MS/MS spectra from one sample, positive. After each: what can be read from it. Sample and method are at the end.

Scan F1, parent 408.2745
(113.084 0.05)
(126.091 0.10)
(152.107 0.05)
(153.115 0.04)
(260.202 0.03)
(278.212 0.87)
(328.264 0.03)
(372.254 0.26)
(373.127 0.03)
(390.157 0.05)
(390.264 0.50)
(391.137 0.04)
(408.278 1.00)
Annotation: Unknown. Observed at 4.4 min.

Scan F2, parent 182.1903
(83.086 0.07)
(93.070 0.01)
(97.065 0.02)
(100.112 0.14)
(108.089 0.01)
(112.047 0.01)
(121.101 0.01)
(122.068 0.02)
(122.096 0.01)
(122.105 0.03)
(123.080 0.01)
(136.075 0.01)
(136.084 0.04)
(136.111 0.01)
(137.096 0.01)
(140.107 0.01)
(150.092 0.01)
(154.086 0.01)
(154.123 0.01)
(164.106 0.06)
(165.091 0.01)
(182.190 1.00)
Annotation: Ion formula C12H24N+; adduct and structure open. Observed at 4.8 min.
Peak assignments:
- 83.086 = C6H11+
- 93.070 = C7H9+
- 100.112 = C6H14N+
- 182.190 = precursor

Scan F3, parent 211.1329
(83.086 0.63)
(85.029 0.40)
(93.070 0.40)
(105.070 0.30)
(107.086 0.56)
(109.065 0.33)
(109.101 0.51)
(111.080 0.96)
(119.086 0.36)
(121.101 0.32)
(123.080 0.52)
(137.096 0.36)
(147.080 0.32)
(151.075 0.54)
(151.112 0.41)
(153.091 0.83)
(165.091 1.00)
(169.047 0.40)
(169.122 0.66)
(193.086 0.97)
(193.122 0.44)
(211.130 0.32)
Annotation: Ion C12H19O3+, likely [M+H]+ of C12H18O3; structure open. Observed at 4.6 min.
Peak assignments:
- 83.086 = C6H11+
- 85.029 = C4H5O2+
- 93.070 = C7H9+
- 105.070 = C8H9+
- 107.086 = C8H11+
- 109.065 = C7H9O+
- 109.101 = C8H13+
- 111.080 = C7H11O+
- 119.086 = C9H11+
- 121.101 = C9H13+
- 137.096 = C9H13O+
- 147.080 = C10H11O+
- 151.075 = C9H11O2+
- 151.112 = C10H15O+
- 153.091 = C9H13O2+
- 165.091 = C10H13O2+
- 169.122 = C10H17O2+
- 193.122 = C12H17O2+
- 211.130 = precursor
Possible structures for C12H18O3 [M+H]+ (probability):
- 12% Jasmonic acid, CCC=CCC1C(=O)CCC1CC(=O)O
- 3% dodec-11-ene-2,4,6-trione, C=CCCCCC(=O)CC(=O)CC(C)=O
- 85% something else

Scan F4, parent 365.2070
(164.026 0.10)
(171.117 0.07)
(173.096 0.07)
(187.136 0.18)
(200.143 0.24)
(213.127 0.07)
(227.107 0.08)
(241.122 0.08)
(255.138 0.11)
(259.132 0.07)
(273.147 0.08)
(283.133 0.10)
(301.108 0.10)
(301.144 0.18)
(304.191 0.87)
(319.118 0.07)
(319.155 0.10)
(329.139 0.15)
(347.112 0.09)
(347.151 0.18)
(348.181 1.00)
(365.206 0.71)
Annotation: Precursor ion composition C19H29N2O5+; no structure assigned. Observed at 4.8 min.
Peak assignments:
- 171.117 = C13H15+
- 173.096 = C12H13O+
- 187.136 = C13H17N+•
- 200.143 = C14H18N+
- 213.127 = C15H17O+
- 241.122 = C16H17O2+
- 255.138 = C17H19O2+
- 283.133 = C18H19O3+
- 301.144 = C18H21O4+
- 304.191 = C18H26NO3+
- 319.155 = C18H23O5+
- 348.181 = C19H26NO5+
- 365.206 = precursor

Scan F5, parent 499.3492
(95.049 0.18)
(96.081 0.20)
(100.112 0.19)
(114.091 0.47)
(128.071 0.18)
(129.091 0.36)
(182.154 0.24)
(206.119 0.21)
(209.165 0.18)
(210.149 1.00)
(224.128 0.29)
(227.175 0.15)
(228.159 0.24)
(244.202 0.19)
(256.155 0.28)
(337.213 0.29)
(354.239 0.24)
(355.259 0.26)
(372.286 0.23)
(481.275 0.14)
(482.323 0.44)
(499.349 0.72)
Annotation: Ion C25H47N4O6+, likely [M+H]+ of C25H46N4O6; structure open. Observed at 5.3 min.
Peak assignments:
- 95.049 = C6H7O+
- 96.081 = C6H10N+
- 100.112 = C6H14N+
- 114.091 = C6H12NO+
- 128.071 = C6H10NO2+
- 129.091 = C7H13O2+
- 182.154 = C11H20NO+
- 206.119 = C12H16NO2+
- 209.165 = C12H21N2O+
- 210.149 = C12H20NO2+
- 224.128 = C12H18NO3+
- 227.175 = C12H23N2O2+
- 228.159 = C12H22NO3+
- 244.202 = C12H26N3O2+
- 256.155 = C13H22NO4+
- 337.213 = C18H29N2O4+
- 354.239 = C18H32N3O4+
- 355.259 = C19H35N2O4+
- 372.286 = C19H38N3O4+
- 482.323 = C25H44N3O6+
- 499.349 = precursor

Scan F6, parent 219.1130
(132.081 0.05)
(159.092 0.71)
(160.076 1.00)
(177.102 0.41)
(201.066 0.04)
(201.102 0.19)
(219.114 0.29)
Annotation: Ion C12H15N2O2+, likely [M+H]+ of C12H14N2O2; structure open. Class: Indoles and derivatives. Observed at 4.0 min.
Peak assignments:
- 132.081 = C9H10N+
- 159.092 = C10H11N2+
- 160.076 = C10H10NO+
- 177.102 = C10H13N2O+
- 201.102 = C12H13N2O+
- 219.114 = precursor
Possible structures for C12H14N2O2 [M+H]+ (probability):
- 11% N-Acetylserotonin, CC(=O)NCCc1c[nH]c2ccc(O)cc12
- 3% 3a-acetoxyl-1,2,3,3a,8,8a-hexahydropyrrolo-[2,3-b]indol, CC(=O)OC12CCNC1Nc1ccccc12
- 86% something else

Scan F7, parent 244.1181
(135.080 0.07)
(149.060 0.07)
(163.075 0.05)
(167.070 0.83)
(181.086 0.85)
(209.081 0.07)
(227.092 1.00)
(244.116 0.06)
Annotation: Ion C11H18NO5+, likely [M+NH4]+ of C11H14O5; structure open. Observed at 3.9 min.
Peak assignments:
- 135.080 = C9H11O+
- 149.060 = C9H9O2+
- 163.075 = C10H11O2+
- 167.070 = C9H11O3+
- 181.086 = C10H13O3+
- 209.081 = C11H13O4+
- 227.092 = C11H15O5+
- 244.116 = precursor

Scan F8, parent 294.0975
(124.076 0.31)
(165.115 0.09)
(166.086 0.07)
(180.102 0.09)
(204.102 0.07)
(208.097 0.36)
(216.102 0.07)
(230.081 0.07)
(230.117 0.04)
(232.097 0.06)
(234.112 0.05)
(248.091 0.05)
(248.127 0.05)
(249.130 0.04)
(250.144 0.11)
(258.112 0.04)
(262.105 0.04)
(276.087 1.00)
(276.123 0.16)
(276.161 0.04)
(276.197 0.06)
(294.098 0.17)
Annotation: Ion C14H16NO6+, likely [M+H]+ of C14H15NO6; structure open. Observed at 3.7 min.
Peak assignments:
- 124.076 = C7H10NO+
- 166.086 = C9H12NO2+
- 180.102 = C10H14NO2+
- 204.102 = C12H14NO2+
- 208.097 = C11H14NO3+
- 216.102 = C13H14NO2+
- 230.081 = C13H12NO3+
- 232.097 = C13H14NO3+
- 248.091 = C13H14NO4+
- 276.087 = C14H14NO5+
- 294.098 = precursor

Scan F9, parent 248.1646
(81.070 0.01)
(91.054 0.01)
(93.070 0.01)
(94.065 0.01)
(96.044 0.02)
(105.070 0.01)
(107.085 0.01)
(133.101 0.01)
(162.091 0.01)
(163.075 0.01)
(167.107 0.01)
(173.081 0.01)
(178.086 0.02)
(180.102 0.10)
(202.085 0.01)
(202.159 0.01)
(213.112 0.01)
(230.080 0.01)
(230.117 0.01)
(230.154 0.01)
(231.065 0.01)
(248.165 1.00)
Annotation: Ion formula C15H22NO2+; adduct and structure open. Observed at 4.4 min.
Peak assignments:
- 81.070 = C6H9+
- 91.054 = C7H7+
- 93.070 = C7H9+
- 94.065 = C6H8N+
- 96.044 = C5H6NO+
- 105.070 = C8H9+
- 107.085 = C8H11+
- 133.101 = C10H13+
- 162.091 = C10H12NO+
- 163.075 = C10H11O2+
- 167.107 = C10H15O2+
- 178.086 = C10H12NO2+
- 180.102 = C10H14NO2+
- 202.159 = C14H20N+
- 230.154 = C15H20NO+
- 248.165 = precursor

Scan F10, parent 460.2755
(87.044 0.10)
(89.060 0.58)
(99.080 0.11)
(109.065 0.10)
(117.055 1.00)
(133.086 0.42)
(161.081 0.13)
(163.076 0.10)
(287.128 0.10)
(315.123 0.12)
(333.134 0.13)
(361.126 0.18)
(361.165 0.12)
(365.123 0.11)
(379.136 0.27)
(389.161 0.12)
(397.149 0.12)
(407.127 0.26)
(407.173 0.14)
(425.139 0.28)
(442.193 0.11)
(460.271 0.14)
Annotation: Ion C19H42NO11+, likely [M+NH4]+ of C19H38O11; structure open. Observed at 4.6 min.
Peak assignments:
- 87.044 = C4H7O2+
- 89.060 = C4H9O2+
- 99.080 = C6H11O+
- 109.065 = C7H9O+
- 117.055 = C5H9O3+
- 133.086 = C6H13O3+
- 161.081 = C7H13O4+
- 163.076 = C10H11O2+
- 460.271 = precursor
Possible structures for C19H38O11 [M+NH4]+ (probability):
- 22% COC(=O)COCCOCCOCCOCCOCCOCCOCCOCCO
- 7% O=C(O)CCOCCOCCOCCOCCOCCOCCOCCOCCO
- 71% something else

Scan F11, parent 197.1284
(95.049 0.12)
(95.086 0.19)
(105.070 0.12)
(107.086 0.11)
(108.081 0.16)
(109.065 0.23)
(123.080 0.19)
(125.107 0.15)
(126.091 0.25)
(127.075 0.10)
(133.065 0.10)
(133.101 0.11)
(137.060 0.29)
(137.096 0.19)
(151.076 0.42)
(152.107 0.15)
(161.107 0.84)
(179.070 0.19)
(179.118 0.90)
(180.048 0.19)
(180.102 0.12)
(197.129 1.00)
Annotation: Ion formula C10H17N2O2+; adduct and structure open. Observed at 3.5 min.
Peak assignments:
- 95.049 = C6H7O+
- 95.086 = C7H11+
- 105.070 = C8H9+
- 107.086 = C8H11+
- 108.081 = C7H10N+
- 109.065 = C7H9O+
- 125.107 = C7H13N2+
- 126.091 = C7H12NO+
- 127.075 = C7H11O2+
- 133.065 = C9H9O+
- 137.060 = C8H9O2+
- 137.096 = C9H13O+
- 151.076 = C9H11O2+
- 152.107 = C9H14NO+
- 161.107 = C10H13N2+
- 179.118 = C10H15N2O+
- 180.102 = C10H14NO2+
- 197.129 = precursor

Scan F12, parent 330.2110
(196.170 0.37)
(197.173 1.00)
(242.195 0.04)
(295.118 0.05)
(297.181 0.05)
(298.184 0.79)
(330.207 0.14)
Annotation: Not annotated. Observed at 3.5 min.

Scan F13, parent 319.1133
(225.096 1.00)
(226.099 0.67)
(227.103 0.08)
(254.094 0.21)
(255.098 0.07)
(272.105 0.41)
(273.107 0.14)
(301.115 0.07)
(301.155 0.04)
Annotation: No confident match or formula. Observed at 3.6 min.

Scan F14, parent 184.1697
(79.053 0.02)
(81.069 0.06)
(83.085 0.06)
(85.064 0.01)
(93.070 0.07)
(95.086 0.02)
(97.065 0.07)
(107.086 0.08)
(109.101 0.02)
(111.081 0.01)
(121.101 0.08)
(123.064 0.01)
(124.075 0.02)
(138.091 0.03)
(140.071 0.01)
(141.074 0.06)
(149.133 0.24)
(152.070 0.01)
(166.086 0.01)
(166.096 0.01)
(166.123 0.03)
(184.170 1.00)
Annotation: Ion formula C11H22NO+; adduct and structure open. Observed at 4.2 min.
Peak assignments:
- 79.053 = C6H7+
- 81.069 = C6H9+
- 83.085 = C6H11+
- 93.070 = C7H9+
- 95.086 = C7H11+
- 97.065 = C6H9O+
- 107.086 = C8H11+
- 109.101 = C8H13+
- 111.081 = C7H11O+
- 121.101 = C9H13+
- 149.133 = C11H17+
- 184.170 = precursor

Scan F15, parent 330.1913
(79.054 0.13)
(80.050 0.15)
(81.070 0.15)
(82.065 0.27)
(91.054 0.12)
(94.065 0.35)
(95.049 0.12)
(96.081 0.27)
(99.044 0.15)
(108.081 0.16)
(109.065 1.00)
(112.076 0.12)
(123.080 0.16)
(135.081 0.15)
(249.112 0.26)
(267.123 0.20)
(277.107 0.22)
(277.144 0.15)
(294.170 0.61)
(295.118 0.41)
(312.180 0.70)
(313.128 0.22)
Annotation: Ion formula C16H28NO6+; adduct and structure open. Observed at 4.5 min.
Peak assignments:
- 79.054 = C6H7+
- 80.050 = C5H6N+
- 81.070 = C6H9+
- 82.065 = C5H8N+
- 91.054 = C7H7+
- 94.065 = C6H8N+
- 95.049 = C6H7O+
- 96.081 = C6H10N+
- 99.044 = C5H7O2+
- 108.081 = C7H10N+
- 109.065 = C7H9O+
- 112.076 = C6H10NO+
- 135.081 = C9H11O+
- 249.112 = C14H17O4+
- 267.123 = C14H19O5+
- 277.144 = C16H21O4+
- 294.170 = C16H24NO4+
- 312.180 = C16H26NO5+

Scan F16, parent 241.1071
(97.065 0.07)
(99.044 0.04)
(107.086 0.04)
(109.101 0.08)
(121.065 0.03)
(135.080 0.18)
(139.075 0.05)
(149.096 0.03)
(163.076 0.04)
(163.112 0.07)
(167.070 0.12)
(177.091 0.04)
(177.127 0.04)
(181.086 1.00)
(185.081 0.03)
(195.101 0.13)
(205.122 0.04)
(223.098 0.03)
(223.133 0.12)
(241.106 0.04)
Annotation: Ion formula C12H17O5+; adduct and structure open. Observed at 4.9 min.
Peak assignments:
- 97.065 = C6H9O+
- 99.044 = C5H7O2+
- 109.101 = C8H13+
- 135.080 = C9H11O+
- 139.075 = C8H11O2+
- 163.076 = C10H11O2+
- 163.112 = C11H15O+
- 167.070 = C9H11O3+
- 177.091 = C11H13O2+
- 181.086 = C10H13O3+
- 195.101 = C11H15O3+
- 241.106 = precursor

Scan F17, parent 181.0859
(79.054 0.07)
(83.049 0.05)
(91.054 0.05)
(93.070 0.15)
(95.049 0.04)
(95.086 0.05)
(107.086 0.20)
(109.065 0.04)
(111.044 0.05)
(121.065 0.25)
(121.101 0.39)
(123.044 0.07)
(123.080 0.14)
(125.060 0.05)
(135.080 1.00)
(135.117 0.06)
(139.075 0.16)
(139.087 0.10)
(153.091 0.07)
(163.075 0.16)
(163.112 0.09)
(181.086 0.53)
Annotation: Ion formula C10H13O3+; adduct and structure open. May be an in-source fragment of F16. Observed at 4.8 min.
Peak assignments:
- 79.054 = C6H7+
- 83.049 = C5H7O+
- 91.054 = C7H7+
- 93.070 = C7H9+
- 95.049 = C6H7O+
- 95.086 = C7H11+
- 107.086 = C8H11+
- 109.065 = C7H9O+
- 111.044 = C6H7O2+
- 121.065 = C8H9O+
- 123.044 = C7H7O2+
- 125.060 = C7H9O2+
- 135.080 = C9H11O+
- 139.075 = C8H11O2+
- 153.091 = C9H13O2+
- 163.075 = C10H11O2+
- 181.086 = precursor

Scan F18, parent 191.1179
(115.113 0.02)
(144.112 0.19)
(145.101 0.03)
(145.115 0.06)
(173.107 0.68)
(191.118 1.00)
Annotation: Ion formula C11H15N2O+; adduct and structure open. Observed at 3.8 min.
Peak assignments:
- 173.107 = C11H13N2+
- 191.118 = precursor

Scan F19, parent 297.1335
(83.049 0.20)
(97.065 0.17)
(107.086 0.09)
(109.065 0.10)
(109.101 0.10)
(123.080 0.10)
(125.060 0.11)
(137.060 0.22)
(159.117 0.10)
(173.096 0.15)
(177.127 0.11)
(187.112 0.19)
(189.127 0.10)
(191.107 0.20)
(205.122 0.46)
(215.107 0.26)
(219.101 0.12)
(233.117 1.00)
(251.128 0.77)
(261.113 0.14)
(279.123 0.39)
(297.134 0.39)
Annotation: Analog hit: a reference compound | CC(C(=O)O)=C1CCC2(C)CCC(=O)C(C)C2C1=O | [M+H]+ | delta +31.9898 | +O2. Likely C15H20O6, observed as [M+H]+. The formula is firmer than the structure. Observed at 5.3 min.
Peak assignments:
- 83.049 = C5H7O+
- 97.065 = C6H9O+
- 107.086 = C8H11+
- 109.065 = C7H9O+
- 125.060 = C7H9O2+
- 137.060 = C8H9O2+
- 159.117 = C12H15+
- 173.096 = C12H13O+
- 177.127 = C12H17O+
- 191.107 = C12H15O2+
- 205.122 = C13H17O2+
- 215.107 = C14H15O2+
- 233.117 = C14H17O3+
- 251.128 = C14H19O4+
- 261.113 = C15H17O4+
- 279.123 = C15H19O5+
- 297.134 = precursor

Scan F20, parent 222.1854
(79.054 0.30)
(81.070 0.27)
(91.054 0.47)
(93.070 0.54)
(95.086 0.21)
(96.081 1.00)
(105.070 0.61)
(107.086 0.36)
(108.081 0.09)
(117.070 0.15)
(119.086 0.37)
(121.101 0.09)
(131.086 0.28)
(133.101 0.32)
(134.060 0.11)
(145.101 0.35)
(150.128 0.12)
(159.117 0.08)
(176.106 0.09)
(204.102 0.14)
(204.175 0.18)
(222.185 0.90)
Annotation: Ion formula C14H24NO+; adduct and structure open. Observed at 5.3 min.
Peak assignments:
- 79.054 = C6H7+
- 81.070 = C6H9+
- 91.054 = C7H7+
- 93.070 = C7H9+
- 95.086 = C7H11+
- 96.081 = C6H10N+
- 105.070 = C8H9+
- 107.086 = C8H11+
- 108.081 = C7H10N+
- 117.070 = C9H9+
- 119.086 = C9H11+
- 121.101 = C9H13+
- 133.101 = C10H13+
- 145.101 = C11H13+
- 150.128 = C10H16N+
- 159.117 = C12H15+
- 204.175 = C14H22N+
- 222.185 = precursor

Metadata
Source given for the study: environmental samples
Mass spectrometer: Q Exactive
Preparation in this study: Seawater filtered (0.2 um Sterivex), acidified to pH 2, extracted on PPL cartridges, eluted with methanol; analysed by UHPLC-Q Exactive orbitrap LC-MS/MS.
Setting: dark incubation experiment
Extract: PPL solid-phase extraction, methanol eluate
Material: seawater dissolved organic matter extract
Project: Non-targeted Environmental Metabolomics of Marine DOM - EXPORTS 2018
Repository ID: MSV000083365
